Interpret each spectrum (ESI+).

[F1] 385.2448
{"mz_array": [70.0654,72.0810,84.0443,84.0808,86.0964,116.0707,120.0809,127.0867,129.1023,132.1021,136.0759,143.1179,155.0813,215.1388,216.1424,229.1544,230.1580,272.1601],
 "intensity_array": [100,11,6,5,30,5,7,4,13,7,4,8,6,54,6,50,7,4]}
Likely formula C18H32N4O5 ([M+H]+, ion C18H33N4O5+). Class: Polypeptides. (p = 0.97). It comes off at 147 s.

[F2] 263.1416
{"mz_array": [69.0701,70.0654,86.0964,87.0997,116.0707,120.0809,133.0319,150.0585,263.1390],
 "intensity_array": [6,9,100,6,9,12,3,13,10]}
The ion is C11H23N2O3S+. (p = 0.95). It comes off at 147 s.

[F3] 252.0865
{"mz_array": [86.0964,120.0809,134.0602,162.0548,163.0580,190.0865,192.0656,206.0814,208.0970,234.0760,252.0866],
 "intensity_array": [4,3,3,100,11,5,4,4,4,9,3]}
Likely formula C12H13NO5 ([M+H]+, ion C12H14NO5+). (p = 0.92). It comes off at 148 s.
Ranked candidates for C12H13NO5 [M+H]+: 12% CCOC(=O)CC1(O)C(=O)Nc2ccc(O)cc21 (in silico); 9% CC(NC(=O)C(=O)Cc1ccc(O)cc1)C(=O)O (in silico); 79% not listed

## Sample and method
Species: Homo sapiens
MS platform: Q Exactive
Preparation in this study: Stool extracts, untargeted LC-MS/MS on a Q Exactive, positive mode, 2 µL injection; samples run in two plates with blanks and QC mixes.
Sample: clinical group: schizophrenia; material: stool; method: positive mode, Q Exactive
Dataset: Schizophrenia and aging study
Tags: Metabolomics, Stool, LC/MS
